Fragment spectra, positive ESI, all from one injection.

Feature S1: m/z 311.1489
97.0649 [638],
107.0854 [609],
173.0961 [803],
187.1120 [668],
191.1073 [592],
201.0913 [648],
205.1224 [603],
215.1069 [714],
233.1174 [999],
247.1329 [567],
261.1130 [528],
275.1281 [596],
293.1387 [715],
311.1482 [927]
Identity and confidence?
Likely formula C16H22O6 ([M+H]+, ion C16H23O6+). RT 5.9 min.

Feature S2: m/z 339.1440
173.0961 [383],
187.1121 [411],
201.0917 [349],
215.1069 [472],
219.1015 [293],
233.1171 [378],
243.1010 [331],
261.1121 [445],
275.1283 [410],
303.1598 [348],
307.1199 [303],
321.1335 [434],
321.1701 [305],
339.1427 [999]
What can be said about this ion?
Likely formula C17H22O7 ([M+H]+, ion C17H23O7+). RT 5.9 min.

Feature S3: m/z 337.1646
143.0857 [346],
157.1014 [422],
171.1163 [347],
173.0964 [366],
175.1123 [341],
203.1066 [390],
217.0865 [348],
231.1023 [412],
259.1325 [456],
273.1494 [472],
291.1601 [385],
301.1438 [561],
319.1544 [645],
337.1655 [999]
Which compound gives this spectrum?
Fragments: 319.1544 C18H23O5+, 301.1438 C18H21O4+, 273.1494 C17H21O3+, 259.1325 C16H19O3+, 231.1023 C14H15O3+, 157.1014 C12H13+. The ion is C18H25O6+. RT 5.8 min.

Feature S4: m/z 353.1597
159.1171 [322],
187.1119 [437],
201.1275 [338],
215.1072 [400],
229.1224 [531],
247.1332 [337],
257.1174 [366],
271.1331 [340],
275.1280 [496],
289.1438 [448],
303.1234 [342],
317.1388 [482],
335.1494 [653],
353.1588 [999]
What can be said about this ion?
Likely formula C18H24O7 ([M+H]+, ion C18H25O7+). RT 5.7 min.

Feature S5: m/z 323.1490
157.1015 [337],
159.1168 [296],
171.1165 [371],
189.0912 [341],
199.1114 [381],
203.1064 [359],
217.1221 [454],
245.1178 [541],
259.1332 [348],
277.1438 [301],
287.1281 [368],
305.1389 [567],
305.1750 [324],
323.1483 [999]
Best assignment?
Likely formula C17H22O6 ([M+H]+, ion C17H23O6+). RT 5.7 min.

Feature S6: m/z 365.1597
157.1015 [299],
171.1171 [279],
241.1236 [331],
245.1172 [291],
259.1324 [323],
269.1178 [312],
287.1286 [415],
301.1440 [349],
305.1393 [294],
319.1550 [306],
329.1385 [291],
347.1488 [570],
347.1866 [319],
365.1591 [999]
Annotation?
Likely formula C19H24O7 ([M+H]+, ion C19H25O7+). RT 6.0 min.

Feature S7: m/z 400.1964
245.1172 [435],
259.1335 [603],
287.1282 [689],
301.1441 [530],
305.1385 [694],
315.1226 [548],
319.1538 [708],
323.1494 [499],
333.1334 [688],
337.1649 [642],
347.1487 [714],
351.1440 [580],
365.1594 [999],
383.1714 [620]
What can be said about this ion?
Likely formula C19H26O8 ([M+NH4]+, ion C19H30NO8+). RT 6.1 min.

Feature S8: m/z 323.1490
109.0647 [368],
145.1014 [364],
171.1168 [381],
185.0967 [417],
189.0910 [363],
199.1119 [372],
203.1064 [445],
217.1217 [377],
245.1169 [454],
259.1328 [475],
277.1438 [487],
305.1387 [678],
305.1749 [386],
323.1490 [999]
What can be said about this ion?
The ion is C17H23O6+. RT 5.9 min.

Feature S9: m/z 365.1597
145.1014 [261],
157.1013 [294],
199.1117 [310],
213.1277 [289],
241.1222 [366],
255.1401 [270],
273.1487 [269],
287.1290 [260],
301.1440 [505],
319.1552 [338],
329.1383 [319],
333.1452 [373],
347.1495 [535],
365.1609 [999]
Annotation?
Likely formula C19H24O7 ([M+H]+, ion C19H25O7+). RT 5.4 min.

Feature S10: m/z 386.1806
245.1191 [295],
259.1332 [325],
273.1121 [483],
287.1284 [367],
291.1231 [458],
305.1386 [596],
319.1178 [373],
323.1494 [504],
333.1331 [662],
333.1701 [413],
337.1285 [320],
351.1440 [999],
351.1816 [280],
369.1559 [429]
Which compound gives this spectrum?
Likely formula C18H24O8 ([M+NH4]+, ion C18H28NO8+). RT 5.3 min.

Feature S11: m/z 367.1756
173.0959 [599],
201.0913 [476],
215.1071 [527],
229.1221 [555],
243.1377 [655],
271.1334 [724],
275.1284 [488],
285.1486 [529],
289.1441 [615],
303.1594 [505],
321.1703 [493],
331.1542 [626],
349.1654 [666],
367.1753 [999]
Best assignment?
Likely formula C19H26O7 ([M+H]+, ion C19H27O7+). RT 5.8 min.

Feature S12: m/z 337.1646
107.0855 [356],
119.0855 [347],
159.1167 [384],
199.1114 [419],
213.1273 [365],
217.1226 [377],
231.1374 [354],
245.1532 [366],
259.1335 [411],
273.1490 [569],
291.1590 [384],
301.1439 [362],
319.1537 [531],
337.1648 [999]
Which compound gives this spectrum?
Fragment formulas: 319.1537 C18H23O5+, 291.1590 C17H23O4+, 273.1490 C17H21O3+, 259.1335 C16H19O3+, 199.1114 C14H15O+, 159.1167 C12H15+. The ion is C18H25O6+. RT 6.1 min.

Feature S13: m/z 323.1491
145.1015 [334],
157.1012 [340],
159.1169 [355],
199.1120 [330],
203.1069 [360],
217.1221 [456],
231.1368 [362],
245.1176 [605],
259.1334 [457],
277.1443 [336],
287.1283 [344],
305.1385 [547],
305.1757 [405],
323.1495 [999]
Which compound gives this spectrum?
Fragments: 305.1385 C17H21O5+, 259.1334 C16H19O3+, 245.1176 C15H17O3+. Likely formula C17H22O6 ([M+H]+, ion C17H23O6+). RT 6.0 min.

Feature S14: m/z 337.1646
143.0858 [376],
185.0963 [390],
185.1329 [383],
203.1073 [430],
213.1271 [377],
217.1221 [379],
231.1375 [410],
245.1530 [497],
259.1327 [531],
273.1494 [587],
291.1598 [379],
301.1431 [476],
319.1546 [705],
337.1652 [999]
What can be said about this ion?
Fragments: 319.1546 C18H23O5+, 273.1494 C17H21O3+, 259.1327 C16H19O3+. Likely formula C18H24O6 ([M+H]+, ion C18H25O6+). RT 5.9 min.

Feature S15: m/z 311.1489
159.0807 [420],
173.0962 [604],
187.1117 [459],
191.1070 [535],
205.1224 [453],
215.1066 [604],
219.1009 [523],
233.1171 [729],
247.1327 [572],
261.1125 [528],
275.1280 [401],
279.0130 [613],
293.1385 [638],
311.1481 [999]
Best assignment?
Fragment formulas: 293.1385 C16H21O5+, 247.1327 C15H19O3+, 233.1171 C14H17O3+, 215.1066 C14H15O2+, 191.1070 C12H15O2+, 173.0962 C12H13O+. Likely formula C16H22O6 ([M+H]+, ion C16H23O6+). RT 6.0 min.

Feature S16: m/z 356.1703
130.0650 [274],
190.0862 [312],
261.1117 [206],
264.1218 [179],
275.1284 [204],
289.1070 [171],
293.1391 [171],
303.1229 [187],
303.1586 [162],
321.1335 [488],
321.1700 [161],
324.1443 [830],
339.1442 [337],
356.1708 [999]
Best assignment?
The ion is C17H26NO7+. RT 5.6 min.

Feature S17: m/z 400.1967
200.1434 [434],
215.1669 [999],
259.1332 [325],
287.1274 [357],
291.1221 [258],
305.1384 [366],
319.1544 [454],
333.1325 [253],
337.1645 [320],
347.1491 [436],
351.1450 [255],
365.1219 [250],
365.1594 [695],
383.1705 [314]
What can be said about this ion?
The ion is C19H30NO8+. RT 5.8 min.

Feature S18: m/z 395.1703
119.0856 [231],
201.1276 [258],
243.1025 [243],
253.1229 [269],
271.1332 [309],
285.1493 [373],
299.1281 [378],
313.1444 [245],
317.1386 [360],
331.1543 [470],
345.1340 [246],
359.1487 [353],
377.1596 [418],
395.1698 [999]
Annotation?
Likely formula C20H26O8 ([M+H]+, ion C20H27O8+). RT 5.9 min.

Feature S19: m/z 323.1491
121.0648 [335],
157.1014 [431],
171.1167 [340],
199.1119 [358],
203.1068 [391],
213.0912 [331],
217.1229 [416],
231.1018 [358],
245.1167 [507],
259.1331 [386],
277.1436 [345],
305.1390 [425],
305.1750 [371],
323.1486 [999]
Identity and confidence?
The ion is C17H23O6+. RT 6.1 min.

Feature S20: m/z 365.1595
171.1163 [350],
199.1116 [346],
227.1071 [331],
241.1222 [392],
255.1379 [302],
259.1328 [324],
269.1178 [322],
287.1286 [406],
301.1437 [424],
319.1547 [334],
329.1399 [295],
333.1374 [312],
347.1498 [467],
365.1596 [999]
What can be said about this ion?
Likely formula C19H24O7 ([M+H]+, ion C19H25O7+). RT 5.9 min.

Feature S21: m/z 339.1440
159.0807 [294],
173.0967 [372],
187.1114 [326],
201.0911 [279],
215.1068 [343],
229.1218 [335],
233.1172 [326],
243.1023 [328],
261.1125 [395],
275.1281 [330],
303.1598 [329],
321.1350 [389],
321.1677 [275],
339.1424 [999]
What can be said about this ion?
The ion is C17H23O7+. RT 5.4 min.

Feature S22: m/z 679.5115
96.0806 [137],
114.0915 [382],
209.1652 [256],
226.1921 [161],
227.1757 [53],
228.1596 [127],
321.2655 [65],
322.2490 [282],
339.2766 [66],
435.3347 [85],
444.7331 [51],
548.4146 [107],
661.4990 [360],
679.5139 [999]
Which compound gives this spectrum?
The ion is C36H67N6O6+. RT 5.2 min.

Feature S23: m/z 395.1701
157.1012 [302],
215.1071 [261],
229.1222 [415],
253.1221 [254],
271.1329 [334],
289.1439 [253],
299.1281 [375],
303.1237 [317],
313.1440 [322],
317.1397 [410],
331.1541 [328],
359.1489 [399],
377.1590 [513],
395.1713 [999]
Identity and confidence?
Likely formula C20H26O8 ([M+H]+, ion C20H27O8+). RT 5.7 min.
Ranked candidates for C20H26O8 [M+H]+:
- C=C1CC2OC(=O)C(C)C2C(CC(=O)O)(C(=O)OC)C1CCC(C)=CC(=O)O (0.19)
- COC(=O)C(C)C1OC(=O)C=C2C1C(O)C1OC(=O)C3(C)CCC(O)C2(C)C13 (0.04)
- CC=C1C(=O)OC2(C)CC3OC(=O)C(COC)C34OC12CCC(C)(O)CC4=O (0.04)
- Penicichrysogene A, C=C1CC2OC(=O)C(C)C2C(CC(=O)O)(C(=O)O)C1CCC(C)=CC(=O)OC (0.03)
- none of these (0.70)

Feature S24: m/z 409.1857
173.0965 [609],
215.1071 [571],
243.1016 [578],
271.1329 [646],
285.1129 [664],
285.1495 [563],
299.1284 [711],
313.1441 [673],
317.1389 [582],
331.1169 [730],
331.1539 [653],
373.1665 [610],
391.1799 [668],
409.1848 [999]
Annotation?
Likely formula C21H28O8 ([M+H]+, ion C21H29O8+). RT 5.8 min.
Ranked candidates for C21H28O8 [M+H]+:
- COC1=CC(=O)C2CC3OC(=O)CC4C(C)(O)C(OC)C(O)C(C2(C)C1=O)C34C (0.10)
- COC1=C(C)C2(O)CC(=O)OC3CC4C(C)C(O)C(O)C(=O)C4(C)C(C1=O)C32C (in silico) (0.05)
- none of these (0.85)

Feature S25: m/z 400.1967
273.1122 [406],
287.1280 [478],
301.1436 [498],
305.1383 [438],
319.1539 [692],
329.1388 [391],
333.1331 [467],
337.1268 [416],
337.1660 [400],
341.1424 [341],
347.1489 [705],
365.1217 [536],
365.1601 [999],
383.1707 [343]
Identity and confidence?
Peaks explained: 365.1601 C19H25O7+, 347.1489 C19H23O6+, 333.1331 C18H21O6+, 319.1539 C18H23O5+, 301.1436 C18H21O4+, 287.1280 C17H19O4+. Likely formula C19H26O8 ([M+NH4]+, ion C19H30NO8+). RT 5.2 min.

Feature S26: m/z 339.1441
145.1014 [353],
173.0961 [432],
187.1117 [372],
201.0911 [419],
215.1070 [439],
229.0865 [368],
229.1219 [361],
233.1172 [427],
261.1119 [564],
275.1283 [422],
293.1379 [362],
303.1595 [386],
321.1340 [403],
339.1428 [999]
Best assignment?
The ion is C17H23O7+. RT 5.8 min.

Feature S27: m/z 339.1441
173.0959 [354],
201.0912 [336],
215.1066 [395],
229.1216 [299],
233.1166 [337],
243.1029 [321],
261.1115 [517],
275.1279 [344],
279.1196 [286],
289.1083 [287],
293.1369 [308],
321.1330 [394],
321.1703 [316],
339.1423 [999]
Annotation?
Fragments: 261.1115 C15H17O4+, 215.1066 C14H15O2+. Likely formula C17H22O7 ([M+H]+, ion C17H23O7+). RT 5.7 min.

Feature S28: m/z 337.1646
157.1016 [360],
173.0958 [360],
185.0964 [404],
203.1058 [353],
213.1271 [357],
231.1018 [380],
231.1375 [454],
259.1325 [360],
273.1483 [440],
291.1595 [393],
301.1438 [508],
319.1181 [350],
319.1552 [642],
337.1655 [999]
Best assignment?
Likely formula C18H24O6 ([M+H]+, ion C18H25O6+). RT 5.6 min.

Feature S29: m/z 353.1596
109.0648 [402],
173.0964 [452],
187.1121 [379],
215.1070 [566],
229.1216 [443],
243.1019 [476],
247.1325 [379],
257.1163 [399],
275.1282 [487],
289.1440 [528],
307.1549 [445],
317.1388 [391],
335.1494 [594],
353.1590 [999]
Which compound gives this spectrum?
Likely formula C18H24O7 ([M+H]+, ion C18H25O7+). RT 5.9 min.

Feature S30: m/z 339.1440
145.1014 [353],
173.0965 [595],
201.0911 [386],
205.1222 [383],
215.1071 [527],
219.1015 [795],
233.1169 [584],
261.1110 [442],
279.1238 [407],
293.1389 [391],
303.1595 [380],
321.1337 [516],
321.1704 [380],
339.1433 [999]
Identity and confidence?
The ion is C17H23O7+. RT 5.5 min.

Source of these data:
Source given for the study: environmental samples
Mass spectrometer: Q Exactive
Study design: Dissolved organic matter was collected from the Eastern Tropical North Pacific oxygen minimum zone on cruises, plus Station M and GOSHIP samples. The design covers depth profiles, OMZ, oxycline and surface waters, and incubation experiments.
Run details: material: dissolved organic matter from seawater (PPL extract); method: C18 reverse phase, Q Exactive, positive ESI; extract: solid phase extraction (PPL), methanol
Title: Lab ETNP 2017 and 2018
